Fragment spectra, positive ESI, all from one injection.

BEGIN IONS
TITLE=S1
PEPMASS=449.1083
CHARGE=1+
302.042 18 C15H10O7+•
317.065 100 C16H13O7+
449.107 15 precursor
END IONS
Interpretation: Ion formula C21H21O11+; adduct and structure open. Class: Flavonoids. Confidence 1.00. Eluted at 3.3 min.

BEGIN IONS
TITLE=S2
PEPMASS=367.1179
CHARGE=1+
50.075 5
66.062 5
121.943 6
135.080 27 C9H11O+
189.018 19
189.055 13 C11H9O3+
207.028 16 C10H7O5+
231.065 96 C13H11O4+
249.076 100 C13H13O5+
262.124 6
367.118 32 precursor
END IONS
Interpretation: Ion formula C21H19O6+; adduct and structure open. Confidence 0.98. Eluted at 11.0 min.

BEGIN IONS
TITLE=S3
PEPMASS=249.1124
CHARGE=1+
128.062 4 C10H8+•
129.070 12 C10H9+
131.085 17 C10H11+
143.086 4 C11H11+
145.065 4 C10H9O+
157.065 6 C11H9O+ loss of C3H8O3
159.080 34 C11H11O+ loss of C3H6O3
161.096 11 C11H13O+ loss of C3H4O3
170.914 4
171.080 9 C12H11O+ loss of C2H6O3
187.075 24 C12H11O2+ loss of C2H6O2
188.925 10
189.091 14 C12H13O2+ loss of C2H4O2
204.078 15 C12H12O3+•
216.078 4 C13H12O3+•
221.117 4 C13H17O3+ loss of CO
231.101 8 C14H15O3+ loss of H2O
249.113 100 precursor
END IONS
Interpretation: Ion formula C14H17O4+; adduct and structure open. Confidence 1.00. Eluted at 0.5 min.

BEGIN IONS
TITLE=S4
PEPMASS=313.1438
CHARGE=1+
187.038 7 C11H7O3+
199.038 5
223.076 7 C15H11O2+ loss of C4H10O2
225.091 7 C15H13O2+ loss of C4H8O2
241.086 100 C15H13O3+ loss of C4H8O
253.085 10 C16H13O3+ loss of C3H8O
295.132 31 C19H19O3+ loss of H2O
313.143 30 precursor
END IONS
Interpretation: Ion formula C19H21O4+; adduct and structure open. Class: Coumarins and derivatives. Confidence 1.00. Eluted at 5.2 min.

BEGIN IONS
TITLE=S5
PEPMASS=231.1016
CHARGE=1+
112.112 4
129.139 5
131.085 5 C10H11+
142.078 5 C11H10+•
145.065 3 C10H9O+ loss of C4H6O2
155.086 11 C12H11+ loss of C2H4O3
157.101 13 C12H13+ loss of C2H2O3
159.081 3 C11H11O+ loss of C3H4O2
167.086 11 C13H11+ loss of CH2O2 + H2O
173.060 4 C11H9O2+ loss of C3H6O
185.096 7 C13H13O+ loss of CH2O2
187.075 14 C12H11O2+ loss of C2H4O
188.083 10 C12H12O2+•
198.067 13 C13H10O2+•
201.055 19 C12H9O3+ loss of C2H6
213.091 4 C14H13O2+ loss of H2O
216.078 6 C13H12O3+•
231.102 100 precursor
END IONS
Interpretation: Ion formula C14H15O3+; adduct and structure open. Confidence 0.99. Eluted at 7.6 min.

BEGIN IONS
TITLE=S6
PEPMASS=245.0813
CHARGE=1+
59.050 2 C3H7O+
175.039 58 C10H7O3+ loss of C4H6O
189.055 3 C11H9O3+ loss of C3H4O
203.070 21 C12H11O3+ loss of C2H2O
217.086 9 C13H13O3+ loss of CO
227.070 8 C14H11O3+ loss of H2O
245.081 100 precursor
END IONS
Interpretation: C14H13O4+; most likely C14H12O4 as [M+H]+. No structure assigned. Confidence 0.71. Eluted at 7.8 min.

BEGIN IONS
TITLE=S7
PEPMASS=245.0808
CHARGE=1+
59.050 3 C3H7O+
175.039 61 C10H7O3+ loss of C4H6O
187.038 4 C11H7O3+ loss of C3H6O
189.018 3
189.055 3 C11H9O3+ loss of C3H4O
203.070 36 C12H11O3+ loss of C2H2O
217.086 8 C13H13O3+ loss of CO
227.070 11 C14H11O3+ loss of H2O
245.081 100 precursor
END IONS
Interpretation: C14H13O4+; most likely C14H12O4 as [M+H]+. No structure assigned. Confidence 0.71. Eluted at 8.6 min.

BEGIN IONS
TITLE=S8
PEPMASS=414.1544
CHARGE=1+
179.070 6 C10H11O3+
220.097 100 C12H14NO3+ (piece *C1c2c(cc3c(c2OC)OCO3)CCN1C)
353.102 14 C20H17O6+ loss of C2H7NO
414.155 22 precursor
END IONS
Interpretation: [M+H]+ of Noscapine (C22H23NO7); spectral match. COc1ccc2c(c1OC)C(=O)OC2C1c2c(cc3c(c2OC)OCO3)CCN1C. (Alkaloids and derivatives > Phthalide isoquinolines). Eluted at 2.5 min.

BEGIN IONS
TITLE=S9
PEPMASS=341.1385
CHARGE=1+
137.060 100 C8H9O2+
151.075 8 C9H11O2+
174.067 7
187.075 34 C12H11O2+
189.091 18 C12H13O2+
199.076 7 C13H11O2+
214.992 5
217.086 26 C13H13O3+
231.079 10 C17H11O+
251.107 6 C17H15O2+ loss of C3H6O3
263.106 20 C18H15O2+ loss of C2H6O3
276.079 11 C18H12O3+•
279.102 16 C18H15O3+ loss of C2H6O2
291.102 51 C19H15O3+ loss of CH6O2
296.103 18 C18H16O4+•
311.128 10 C19H19O4+ loss of CH2O
323.127 34 C20H19O4+ loss of H2O
341.139 26 precursor
END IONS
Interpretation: Ion formula C20H21O5+; adduct and structure open. Confidence 1.00. Eluted at 0.7 min.

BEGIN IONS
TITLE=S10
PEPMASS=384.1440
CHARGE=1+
188.070 41 C11H10NO2+
190.086 51 C11H12NO2+
303.066 9
320.091 5 C19H14NO4+ loss of C2H8O2
334.108 13 C20H16NO4+ loss of CH6O2
352.118 100 C20H18NO5+ loss of CH4O
366.133 4 C21H20NO5+ loss of H2O
384.145 14 precursor
END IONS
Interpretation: Level 2: Rhoeadine | C21H21NO6 | [M+H]+ | COC1OC2c3cc4c(cc3CCN(C)C2c2ccc3c(c21)OCO3)OCO4. Belongs to Alkaloids and derivatives > Rhoeadine alkaloids. Eluted at 2.4 min.

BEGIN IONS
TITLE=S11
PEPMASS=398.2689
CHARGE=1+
79.055 8 C6H7+
173.083 41 C11H11NO+•
186.091 67 C12H12NO+
187.099 7
200.107 12 C13H14NO+
212.106 5 C14H14NO+
258.149 11 C16H20NO2+
280.169 13 C19H22NO+
282.185 11 C19H24NO+
298.179 11 C19H24NO2+
310.179 12 C20H24NO2+ loss of C5H12O
362.247 20 C25H32NO+ loss of 2 H2O
364.263 38
380.258 100 C25H34NO2+ loss of H2O
END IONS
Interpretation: C25H36NO3+; most likely C25H35NO3 as [M+H]+. No structure assigned. Class: Quinolines and derivatives. Confidence 0.84. Eluted at 11.5 min.
Candidates for C25H35NO3 [M+H]+, with the chance of each: CCCCCC=CC=CC(CCCCCc1cc(=O)c2ccccc2n1C)OO (in silico) 0.08; CCCCCC1OC1C=CC(O)CCCCCc1cc(=O)c2ccccc2n1C (in silico) 0.04; something else 0.88

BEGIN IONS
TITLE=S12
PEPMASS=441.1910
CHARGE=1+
105.070 5 C8H9+
135.044 9 C8H7O2+
163.075 36 C10H11O2+
201.248 4
201.975 4
231.065 84 C13H11O4+
249.076 58 C13H13O5+
257.082 5 C15H13O4+
283.049 6
287.128 11 C17H19O4+
297.064 6
313.069 9 C17H13O6+
367.117 100 C21H19O6+ loss of C4H10O
385.128 43 C21H21O7+ loss of C4H8
END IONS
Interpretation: Ion formula C25H29O7+; adduct and structure open. Class: Flavonoids. Confidence 1.00. Eluted at 11.4 min.

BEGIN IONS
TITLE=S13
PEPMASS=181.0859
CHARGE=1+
84.960 21
102.970 6
136.052 24 C8H8O2+•
137.060 7 C8H9O2+ loss of C2H4O
138.067 5
151.075 100 C9H11O2+ loss of CH2O
153.091 6
181.086 98 precursor
END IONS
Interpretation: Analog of (3,5-dimethoxyphenyl)methan-1-ol (COc1cc(CO)cc(OC)c1); mass difference +12.0000, +C. (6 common, 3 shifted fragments) Formula C10H12O3, [M+H]+. The link is tentative. Eluted at 2.9 min.

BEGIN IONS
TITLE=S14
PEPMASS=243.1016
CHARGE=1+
57.070 5 C4H9+
69.070 8 C5H9+
131.049 27 C9H7O+
145.065 5 C10H9O+ loss of C5H6O2
159.044 28 C10H7O2+ loss of C5H8O
173.060 29 C11H9O2+ loss of C4H6O
175.039 26 C10H7O3+ loss of C5H8
187.039 34 C11H7O3+ loss of C4H8
187.075 5 C12H11O2+ loss of C3H4O
189.055 100 C11H9O3+ loss of C4H6
201.054 34 C12H9O3+ loss of C3H6
203.072 4
215.070 6 C13H11O3+ loss of C2H4
243.101 51 precursor
END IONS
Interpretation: Ion formula C15H15O3+; adduct and structure open. Class: Coumarins and derivatives. Confidence 1.00. Eluted at 5.9 min.

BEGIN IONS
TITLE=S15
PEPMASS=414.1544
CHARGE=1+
179.070 7 C10H11O3+
220.097 100 C12H14NO3+ (piece *C1c2c(cc3c(c2OC)OCO3)CCN1C)
353.102 15 C20H17O6+ loss of C2H7NO
365.102 4 C21H17O6+ loss of CH7NO
414.154 24 precursor
END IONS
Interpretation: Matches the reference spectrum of Noscapine. Formula C22H23NO7, ion [M+H]+, structure COc1ccc2c(c1OC)C(=O)OC2C1c2c(cc3c(c2OC)OCO3)CCN1C. Belongs to Phthalide isoquinolines. Eluted at 2.0 min.

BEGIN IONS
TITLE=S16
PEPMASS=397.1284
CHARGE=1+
85.029 12 C4H5O2+
147.044 9 C9H7O2+
185.060 11 C12H9O2+
195.065 17 C10H11O4+
229.049 27 C13H9O4+
282.088 76 C17H14O4+•
298.084 32 C17H14O5+•
305.082 9
306.088 22 C19H14O4+•
312.101 13
313.106 71 C18H17O5+ loss of C4H4O2
320.104 20 C20H16O4+•
321.114 10
348.099 9 C21H16O5+•
351.123 18 C21H19O5+ loss of CH2O2
366.112 10
379.118 16 C22H19O6+ loss of H2O
397.128 100 precursor
END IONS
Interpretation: Ion formula C22H21O7+; adduct and structure open. Class: Lignan lactones. Confidence 1.00. Eluted at 3.4 min.

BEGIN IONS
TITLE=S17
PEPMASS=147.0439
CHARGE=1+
91.054 39 C7H7+ loss of C2O2
103.054 30 C8H7+ loss of CO2
119.049 80 C8H7O+ loss of CO
124.015 14
137.012 7
147.044 100 precursor
END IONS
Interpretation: Ion formula C9H7O2+; adduct and structure open. Confidence 1.00. Eluted at 1.8 min.

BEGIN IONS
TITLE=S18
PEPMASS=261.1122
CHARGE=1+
131.049 13 C9H7O+
189.055 100 C11H9O3+ loss of C4H8O
243.102 10 C15H15O3+ loss of H2O
261.111 5 precursor
END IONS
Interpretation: Ion formula C15H17O4+; adduct and structure open. Confidence 1.00. Eluted at 2.7 min.
Candidates, with the chance of each: Meranzin, COc1ccc2ccc(=O)oc2c1CC(O)C(C)(C)O as [M+H-H2O]+ 0.30; Isomeranzin, COc1ccc2ccc(=O)oc2c1CC(=O)C(C)C as [M+H]+ 0.16; Meranzin, COc1ccc2ccc(=O)oc2c1CC1OC1(C)C as [M+H]+ 0.14; something else 0.40

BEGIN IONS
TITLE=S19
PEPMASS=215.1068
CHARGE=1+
84.960 8
128.062 4
129.070 9 C10H9+ loss of C4H6O2
141.070 10 C11H9+ loss of C3H6O2
143.086 17 C11H11+ loss of C3H4O2
154.078 18 C12H10+•
158.928 5
169.101 100 C13H13+ loss of CH2O2
171.117 7 C13H15+ loss of CO2
176.939 7
197.096 13 C14H13O+ loss of H2O
215.107 30 precursor
END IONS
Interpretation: Ion formula C14H15O2+; adduct and structure open. Confidence 1.00. Eluted at 7.1 min.

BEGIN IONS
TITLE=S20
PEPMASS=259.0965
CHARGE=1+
131.048 5 C9H7O+
158.031 6
159.044 10 C10H7O2+
167.036 5
176.041 4
186.062 5
187.039 100 C11H7O3+ loss of C4H8O
195.067 9
204.073 6
223.075 6 C15H11O2+ loss of 2 H2O
241.087 22 C15H13O3+ loss of H2O
259.096 40 precursor
END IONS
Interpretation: Ion formula C15H15O4+; adduct and structure open. This ion alone may not settle the call. Confidence 0.94. Eluted at 8.4 min.

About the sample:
MS platform: Q Exactive
Preparation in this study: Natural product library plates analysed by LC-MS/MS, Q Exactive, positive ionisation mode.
Material: natural product library plate
Method: Q Exactive, positive mode
Study: NIH NPAC ACONN Natural Products - Q-Exactive - Positive
